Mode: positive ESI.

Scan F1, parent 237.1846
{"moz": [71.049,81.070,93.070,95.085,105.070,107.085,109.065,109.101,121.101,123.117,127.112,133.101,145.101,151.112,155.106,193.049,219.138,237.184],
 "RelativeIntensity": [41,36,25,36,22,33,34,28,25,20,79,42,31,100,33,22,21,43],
 "label": ["C4H7O+","C6H9+","C7H9+","C7H11+","C8H9+","C8H11+","C7H9O+","C8H13+","C9H13+","C9H15+","C8H15O+","C10H13+","","C10H15O+","C9H15O2+","","","precursor"]}
Assignment: The ion is C15H25O2+. Estimated probability 1.00. tR 5.3 min.

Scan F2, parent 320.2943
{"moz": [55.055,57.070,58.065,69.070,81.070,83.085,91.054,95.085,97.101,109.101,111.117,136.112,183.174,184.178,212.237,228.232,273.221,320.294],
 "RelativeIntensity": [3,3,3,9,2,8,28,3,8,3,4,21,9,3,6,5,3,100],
 "label": ["C4H7+","C4H9+","C3H8N+","C5H9+","C6H9+","C6H11+","C7H7+","C7H11+","C7H13+","C8H13+","C8H15+","C9H14N+","C12H23O+","","C14H30N+","C14H30NO+","","precursor"]}
Assignment: The ion is C21H38NO+. Estimated probability 0.97. tR 5.3 min.
Candidates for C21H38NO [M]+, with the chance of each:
  0.10 benzyl-(2-hydroxydodecyl)-dimethylazanium, CCCCCCCCCCC(O)C[N+](C)(C)Cc1ccccc1
  0.06 CCCCCCCCCCCC(O)[N+](C)(C)Cc1ccccc1 (in silico)
  0.84 something else

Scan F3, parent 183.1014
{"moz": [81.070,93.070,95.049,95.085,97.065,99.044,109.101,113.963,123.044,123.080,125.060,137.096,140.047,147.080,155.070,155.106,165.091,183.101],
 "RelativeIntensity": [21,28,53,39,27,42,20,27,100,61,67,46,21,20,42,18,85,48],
 "label": ["C6H9+","C7H9+","C6H7O+","C7H11+","C6H9O+","C5H7O2+","C8H13+","","C7H7O2+","C8H11O+","C7H9O2+","C9H13O+","C7H8O3+•","C10H11O+","C8H11O3+","C9H15O2+","C10H13O2+","precursor"]}
Assignment: The ion is C10H15O3+. Estimated probability 1.00. tR 5.3 min.

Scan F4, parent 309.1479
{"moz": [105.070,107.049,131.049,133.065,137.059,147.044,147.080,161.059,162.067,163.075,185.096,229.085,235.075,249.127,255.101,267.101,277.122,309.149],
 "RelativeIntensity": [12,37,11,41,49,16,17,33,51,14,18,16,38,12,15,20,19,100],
 "label": ["C8H9+","C7H7O+","C9H7O+","C9H9O+","C8H9O2+","C9H7O2+","C10H11O+","C10H9O2+","C10H10O2+•","C10H11O2+","C13H13O+","C14H13O3+","C16H11O2+","C18H17O+","C16H15O3+","C17H15O3+","C19H17O2+","precursor"]}
Assignment: The ion is C20H21O3+. Estimated probability 0.98. tR 5.3 min.

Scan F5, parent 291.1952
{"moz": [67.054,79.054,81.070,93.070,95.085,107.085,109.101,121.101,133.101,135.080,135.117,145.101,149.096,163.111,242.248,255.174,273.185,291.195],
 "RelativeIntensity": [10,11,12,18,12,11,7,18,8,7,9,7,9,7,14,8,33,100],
 "label": ["C5H7+","C6H7+","C6H9+","C7H9+","C7H11+","C8H11+","C8H13+","C9H13+","C10H13+","C9H11O+","C10H15+","C11H13+","C10H13O+","C11H15O+","","C18H23O+","C18H25O2+","precursor"]}
Assignment: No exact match. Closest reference: FA 18:2;O3 ([M+H-2H2O]+ 293.2111), shifted by -2.0157 (-H2). That gives C18H27O3+. The link is tentative. tR 5.3 min.

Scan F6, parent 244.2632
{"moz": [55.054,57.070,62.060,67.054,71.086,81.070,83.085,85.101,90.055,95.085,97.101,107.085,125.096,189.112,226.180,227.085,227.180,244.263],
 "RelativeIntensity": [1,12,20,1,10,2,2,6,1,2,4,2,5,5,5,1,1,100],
 "label": ["C4H7+","C4H9+","C2H8NO+","C5H7+","C5H11+","C6H9+","C6H11+","C6H13+","","C7H11+","C7H13+","","","","","","","precursor"]}
Assignment: Likely formula C15H33NO ([M+H]+, ion C15H34NO+). Estimated probability 0.97. tR 5.3 min.
Candidates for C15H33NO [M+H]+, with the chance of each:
  0.23 2-(tridecan-2-ylamino)ethanol, CCCCCCCCCCCC(C)NCCO
  0.77 something else

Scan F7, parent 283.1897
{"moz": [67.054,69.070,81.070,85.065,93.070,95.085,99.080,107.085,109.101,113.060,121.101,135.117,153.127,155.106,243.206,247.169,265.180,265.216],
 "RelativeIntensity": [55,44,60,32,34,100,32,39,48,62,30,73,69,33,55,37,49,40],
 "label": ["C5H7+","C5H9+","C6H9+","C5H9O+","C7H9+","C7H11+","C6H11O+","C8H11+","C8H13+","C6H9O2+","C9H13+","C10H15+","C10H17O+","C9H15O2+","","C16H23O2+","C16H25O3+",""]}
Assignment: The ion is C16H27O4+. Estimated probability 0.99. tR 5.3 min.

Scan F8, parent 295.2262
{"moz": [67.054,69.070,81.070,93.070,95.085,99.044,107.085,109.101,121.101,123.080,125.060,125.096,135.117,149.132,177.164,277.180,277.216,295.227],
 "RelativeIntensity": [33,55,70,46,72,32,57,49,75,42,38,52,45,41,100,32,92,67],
 "label": ["C5H7+","C5H9+","C6H9+","C7H9+","C7H11+","C5H7O2+","C8H11+","C8H13+","C9H13+","C8H11O+","C7H9O2+","C8H13O+","C10H15+","C11H17+","C13H21+","","C18H29O2+","precursor"]}
Assignment: Likely formula C18H30O3 ([M+H]+, ion C18H31O3+). Estimated probability 0.90. tR 5.3 min.

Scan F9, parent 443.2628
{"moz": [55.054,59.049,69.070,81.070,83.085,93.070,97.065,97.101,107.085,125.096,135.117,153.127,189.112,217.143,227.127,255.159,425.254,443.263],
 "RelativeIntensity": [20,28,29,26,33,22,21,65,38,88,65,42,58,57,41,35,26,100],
 "label": ["C4H7+","C3H7O+","C5H9+","C6H9+","C6H11+","C7H9+","C6H9O+","C7H13+","C8H11+","C8H13O+","C10H15+","C10H17O+","C9H17O4+","C11H21O4+","C12H19O4+","C14H23O4+","C23H37O7+","precursor"]}
Assignment: The ion is C23H39O8+. Estimated probability 0.93. tR 5.4 min.

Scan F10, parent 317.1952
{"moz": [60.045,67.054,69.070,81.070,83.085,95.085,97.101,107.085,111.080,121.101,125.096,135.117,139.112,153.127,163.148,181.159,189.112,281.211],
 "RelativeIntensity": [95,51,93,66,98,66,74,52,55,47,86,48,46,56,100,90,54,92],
 "label": ["","C5H7+","C5H9+","C6H9+","C6H11+","C7H11+","C7H13+","C8H11+","C7H11O+","C9H13+","C8H13O+","C10H15+","C9H15O+","C10H17O+","C12H19+","C12H21O+","C9H17O4+",""]}
Assignment: Likely formula C16H28O6 ([M+H]+, ion C16H29O6+). Estimated probability 0.93. tR 5.4 min.
Candidates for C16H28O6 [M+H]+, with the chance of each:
  0.20 12-(3-carboxypropanoyloxy)dodecanoic acid, O=C(O)CCCCCCCCCCCOC(=O)CCC(=O)O
  0.80 something else

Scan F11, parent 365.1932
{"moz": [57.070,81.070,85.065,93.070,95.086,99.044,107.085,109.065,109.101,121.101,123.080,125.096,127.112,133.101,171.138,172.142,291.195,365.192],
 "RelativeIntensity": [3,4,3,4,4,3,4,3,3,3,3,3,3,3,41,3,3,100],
 "label": ["C4H9+","C6H9+","C5H9O+","C7H9+","C7H11+","C5H7O2+","C8H11+","C7H9O+","C8H13+","C9H13+","C8H11O+","C8H13O+","C8H15O+","C10H13+","C10H19O2+","","C18H27O3+","precursor"]}
Assignment: Likely formula C18H30O6 ([M+Na]+, ion C18H30NaO6+). Estimated probability 0.98. tR 5.4 min.

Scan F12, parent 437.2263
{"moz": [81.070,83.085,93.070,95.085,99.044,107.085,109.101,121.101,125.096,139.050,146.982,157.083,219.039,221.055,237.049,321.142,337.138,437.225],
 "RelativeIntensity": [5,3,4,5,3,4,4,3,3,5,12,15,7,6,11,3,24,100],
 "label": ["C6H9+","C6H11+","C7H9+","C7H11+","C5H7O2+","C8H11+","C8H13+","C9H13+","C8H13O+","","C2H5NaO4P+","C6H14NaO3+","C6H13NaO5P+","C6H15NaO5P+","C6H15NaO6P+","","C12H27NaO7P+","precursor"]}
Assignment: Likely formula C18H39O8P ([M+Na]+, ion C18H39NaO8P+). Estimated probability 0.95. tR 5.4 min.
Candidates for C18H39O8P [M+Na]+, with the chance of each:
  0.09 bis(2-butoxyethyl) 2-(3-hydroxybutoxy)ethyl phosphate, CCCCOCCOP(=O)(OCCOCCCC)OCCOCCC(C)O
  0.09 bis(2-butoxyethyl) 2-(4-hydroxybutoxy)ethyl phosphate, CCCCOCCOP(=O)(OCCOCCCC)OCCOCCCCO
  0.82 something else

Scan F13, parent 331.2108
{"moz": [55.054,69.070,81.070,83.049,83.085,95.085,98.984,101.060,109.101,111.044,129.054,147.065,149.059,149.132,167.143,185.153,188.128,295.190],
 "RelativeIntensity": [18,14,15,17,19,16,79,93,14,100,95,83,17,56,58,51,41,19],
 "label": ["C4H7+","C5H9+","C6H9+","C5H7O+","C6H11+","C7H11+","","C5H9O2+","C8H13+","C6H7O2+","C6H9O3+","C6H11O4+","C9H9O2+","C11H17+","C11H19O+","C11H21O2+","","C17H27O4+"]}
Assignment: Likely formula C17H30O6 ([M+H]+, ion C17H31O6+). Estimated probability 0.99. tR 5.4 min.
Candidates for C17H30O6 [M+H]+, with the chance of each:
  0.08 O=C(O)CCCCCCCCCCOC(=O)CCCCC(=O)O (in silico)
  0.03 CCCCCCCCC(CC(=O)O)OC(=O)CCCCC(=O)O (in silico)
  0.89 something else

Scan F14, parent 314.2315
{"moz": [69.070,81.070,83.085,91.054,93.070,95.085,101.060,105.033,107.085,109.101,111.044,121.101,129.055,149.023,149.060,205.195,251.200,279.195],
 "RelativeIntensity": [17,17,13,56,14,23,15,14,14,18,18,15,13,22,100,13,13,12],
 "label": ["C5H9+","C6H9+","C6H11+","C7H7+","C7H9+","C7H11+","C5H9O2+","C7H5O+","C8H11+","C8H13+","C6H7O2+","C9H13+","C6H9O3+","","C9H9O2+","C15H25+","C16H27O2+","C17H27O3+"]}
Assignment: Ion formula probably C17H32NO4+. Estimated probability 0.78. tR 5.4 min.

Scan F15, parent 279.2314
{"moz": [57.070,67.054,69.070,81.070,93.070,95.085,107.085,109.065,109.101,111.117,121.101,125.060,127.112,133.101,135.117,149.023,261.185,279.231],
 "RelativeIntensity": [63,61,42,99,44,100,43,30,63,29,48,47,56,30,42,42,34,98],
 "label": ["C4H9+","C5H7+","C5H9+","C6H9+","C7H9+","C7H11+","C8H11+","C7H9O+","C8H13+","C8H15+","C9H13+","C7H9O2+","C8H15O+","C10H13+","C10H15+","","","precursor"]}
Assignment: The ion is C18H31O2+. Estimated probability 1.00. tR 5.4 min.

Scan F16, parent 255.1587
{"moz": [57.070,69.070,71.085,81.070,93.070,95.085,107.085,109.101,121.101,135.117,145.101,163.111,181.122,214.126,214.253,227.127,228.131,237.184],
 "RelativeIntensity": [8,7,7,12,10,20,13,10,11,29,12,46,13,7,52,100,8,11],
 "label": ["C4H9+","C5H9+","C5H11+","C6H9+","C7H9+","C7H11+","C8H11+","C8H13+","C9H13+","C10H15+","C11H13+","C11H15O+","C11H17O2+","","","C12H19O4+","",""]}
Assignment: Likely formula C14H22O4 ([M+H]+, ion C14H23O4+). Estimated probability 0.98. tR 5.5 min.

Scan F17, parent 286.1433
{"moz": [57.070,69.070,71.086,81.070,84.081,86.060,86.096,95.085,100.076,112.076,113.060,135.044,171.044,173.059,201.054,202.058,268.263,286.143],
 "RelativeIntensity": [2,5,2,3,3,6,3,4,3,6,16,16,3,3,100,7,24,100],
 "label": ["","C5H9+","","","C5H10N+","","C5H12N+","","","C6H10NO+","","C8H7O2+","C11H7O2+","C11H9O2+","C12H9O3+","","","precursor"]}
Assignment: Tentative: Piperine (C17H19NO3, [M+H]+), O=C(C=CC=Cc1ccc2c(c1)OCO2)N1CCCCC1, or a close isomer. tR 5.5 min.

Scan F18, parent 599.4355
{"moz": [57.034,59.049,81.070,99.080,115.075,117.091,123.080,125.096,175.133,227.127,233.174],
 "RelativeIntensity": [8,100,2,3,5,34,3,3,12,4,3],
 "label": ["C3H5O+","C3H7O+","","C6H11O+","C6H11O2+","C6H13O2+","","","C9H19O3+","","C12H25O4+"]}
Assignment: [M+H]+, C30H62O11, CC(O)COC(C)COC(C)COC(C)COC(C)COC(C)COC(C)COC(C)COC(C)COC(C)CO, PPG (10) [level 2]. tR 5.5 min.

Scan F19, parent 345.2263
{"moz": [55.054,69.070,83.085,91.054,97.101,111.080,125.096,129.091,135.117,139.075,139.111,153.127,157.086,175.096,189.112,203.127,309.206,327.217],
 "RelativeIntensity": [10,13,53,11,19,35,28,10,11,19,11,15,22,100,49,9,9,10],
 "label": ["C4H7+","C5H9+","C6H11+","C7H7+","C7H13+","C7H11O+","C8H13O+","C7H13O2+","C10H15+","C8H11O2+","C9H15O+","C10H17O+","C8H13O3+","C8H15O4+","C9H17O4+","C10H19O4+","C18H29O4+","C18H31O5+"]}
Assignment: Likely formula C18H32O6 ([M+H]+, ion C18H33O6+). Estimated probability 0.97. tR 5.5 min.
Candidates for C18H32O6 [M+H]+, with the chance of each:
  0.10 O=C(O)CCCCCCCCCOC(=O)CCCCCCC(=O)O (in silico)
  0.90 something else

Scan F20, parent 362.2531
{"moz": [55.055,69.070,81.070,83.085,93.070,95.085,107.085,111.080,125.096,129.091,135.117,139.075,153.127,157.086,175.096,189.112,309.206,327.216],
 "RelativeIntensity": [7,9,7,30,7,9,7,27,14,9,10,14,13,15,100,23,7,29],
 "label": ["C4H7+","C5H9+","C6H9+","C6H11+","C7H9+","C7H11+","C8H11+","C7H11O+","C8H13O+","C7H13O2+","C10H15+","C8H11O2+","C10H17O+","C8H13O3+","C8H15O4+","C9H17O4+","C18H29O4+","C18H31O5+"]}
Assignment: Likely formula C18H32O6 ([M+NH4]+, ion C18H36NO6+). Estimated probability 0.99. tR 5.6 min.

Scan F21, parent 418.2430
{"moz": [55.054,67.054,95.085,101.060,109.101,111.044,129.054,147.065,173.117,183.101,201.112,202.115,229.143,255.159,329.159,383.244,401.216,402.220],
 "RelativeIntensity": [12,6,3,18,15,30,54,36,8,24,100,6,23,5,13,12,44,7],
 "label": ["C4H7+","C5H7+","","C5H9O2+","C8H13+","C6H7O2+","C6H9O3+","C6H11O4+","C9H17O3+","C10H15O3+","C10H17O4+","","C12H21O4+","C14H23O4+","C16H25O7+","","C20H33O8+",""]}
Assignment: The ion is C20H36NO8+. Estimated probability 1.00. tR 5.6 min.

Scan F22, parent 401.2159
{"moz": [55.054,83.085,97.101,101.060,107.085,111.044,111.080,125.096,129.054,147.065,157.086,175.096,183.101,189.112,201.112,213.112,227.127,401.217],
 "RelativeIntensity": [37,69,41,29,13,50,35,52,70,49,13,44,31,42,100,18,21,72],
 "label": ["C4H7+","C6H11+","C7H13+","C5H9O2+","C8H11+","C6H7O2+","C7H11O+","C8H13O+","C6H9O3+","C6H11O4+","C8H13O3+","C8H15O4+","C10H15O3+","C9H17O4+","C10H17O4+","C11H17O4+","C12H19O4+","precursor"]}
Assignment: The ion is C20H33O8+. Estimated probability 0.91. tR 5.6 min.

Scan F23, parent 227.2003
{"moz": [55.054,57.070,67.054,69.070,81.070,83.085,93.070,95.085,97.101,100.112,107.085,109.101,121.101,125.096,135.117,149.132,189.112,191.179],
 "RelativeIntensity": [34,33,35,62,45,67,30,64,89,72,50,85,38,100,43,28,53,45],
 "label": ["C4H7+","C4H9+","C5H7+","C5H9+","C6H9+","C6H11+","C7H9+","C7H11+","C7H13+","","C8H11+","C8H13+","C9H13+","C8H13O+","","C11H17+","","C14H23+"]}
Assignment: The ion is C14H27O2+. Class: Fatty Acyls. Estimated probability 1.00. tR 5.6 min.

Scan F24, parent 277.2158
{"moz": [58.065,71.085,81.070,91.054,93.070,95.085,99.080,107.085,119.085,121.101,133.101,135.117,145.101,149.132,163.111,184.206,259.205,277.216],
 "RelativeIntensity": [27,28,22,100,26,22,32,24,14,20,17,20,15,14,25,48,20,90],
 "label": ["","C5H11+","C6H9+","C7H7+","C7H9+","C7H11+","C6H11O+","C8H11+","C9H11+","C9H13+","C10H13+","C10H15+","C11H13+","C11H17+","C11H15O+","","C18H27O+","precursor"]}
Assignment: The ion is C18H29O2+. Estimated probability 1.00. tR 5.6 min.

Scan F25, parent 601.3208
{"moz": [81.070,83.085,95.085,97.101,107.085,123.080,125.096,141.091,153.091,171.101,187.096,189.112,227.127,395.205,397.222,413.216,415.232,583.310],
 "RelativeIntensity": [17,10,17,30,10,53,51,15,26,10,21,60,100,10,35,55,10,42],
 "label": ["C6H9+","C6H11+","C7H11+","C7H13+","C8H11+","C8H11O+","C8H13O+","C8H13O2+","C9H13O2+","C9H15O3+","C9H15O4+","C9H17O4+","C12H19O4+","C21H31O7+","C21H33O7+","C21H33O8+","C21H35O8+","C30H47O11+"]}
Assignment: Likely formula C30H48O12 ([M+H]+, ion C30H49O12+). Estimated probability 0.93. tR 5.6 min.

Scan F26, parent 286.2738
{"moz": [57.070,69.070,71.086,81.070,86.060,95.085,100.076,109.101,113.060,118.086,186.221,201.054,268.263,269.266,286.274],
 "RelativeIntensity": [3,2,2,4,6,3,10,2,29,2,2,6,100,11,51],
 "label": ["","","","","C4H8NO+","","C5H10NO+","","C6H9O2+","","","","C17H34NO+","","precursor"]}
Assignment: Likely formula C17H35NO2 ([M+H]+, ion C17H36NO2+). Estimated probability 0.92. tR 5.7 min.

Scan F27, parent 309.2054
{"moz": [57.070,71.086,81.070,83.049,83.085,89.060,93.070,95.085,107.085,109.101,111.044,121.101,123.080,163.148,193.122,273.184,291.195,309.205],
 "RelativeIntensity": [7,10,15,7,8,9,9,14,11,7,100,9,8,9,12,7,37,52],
 "label": ["","C5H11+","C6H9+","C5H7O+","C6H11+","","C7H9+","C7H11+","C8H11+","C8H13+","C6H7O2+","C9H13+","C8H11O+","","C12H17O2+","","C18H27O3+","precursor"]}
Assignment: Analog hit: FA 18:3;O2 | [M+H-H2O]+ | delta +15.9949 | +O. Ion formula C18H29O4+. Treat the relationship as a lead only. tR 5.7 min.

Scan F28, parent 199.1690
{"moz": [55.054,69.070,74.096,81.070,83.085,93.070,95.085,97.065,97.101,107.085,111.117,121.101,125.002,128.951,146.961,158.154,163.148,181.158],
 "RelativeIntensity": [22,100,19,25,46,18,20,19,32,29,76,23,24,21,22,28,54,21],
 "label": ["C4H7+","C5H9+","","C6H9+","C6H11+","C7H9+","C7H11+","C6H9O+","C7H13+","C8H11+","C8H15+","C9H13+","","","","","C12H19+","C12H21O+"]}
Assignment: The ion is C12H23O2+. Possibly formed in the source. Estimated probability 1.00. tR 5.7 min.

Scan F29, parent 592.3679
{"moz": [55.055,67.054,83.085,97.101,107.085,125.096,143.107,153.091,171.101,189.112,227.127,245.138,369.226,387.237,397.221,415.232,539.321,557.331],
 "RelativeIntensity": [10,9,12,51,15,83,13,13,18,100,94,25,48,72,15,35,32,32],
 "label": ["C4H7+","C5H7+","C6H11+","C7H13+","C8H11+","C8H13O+","C8H15O2+","C9H13O2+","C9H15O3+","C9H17O4+","C12H19O4+","C12H21O5+","C20H33O6+","C20H35O7+","","C21H35O8+","C29H47O9+","C29H49O10+"]}
Assignment: Likely formula C29H50O11 ([M+NH4]+, ion C29H54NO11+). Estimated probability 1.00. tR 5.7 min.

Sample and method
Instrument: Q Exactive
Run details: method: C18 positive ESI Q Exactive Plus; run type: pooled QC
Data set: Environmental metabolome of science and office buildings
Keywords: built environment
Repository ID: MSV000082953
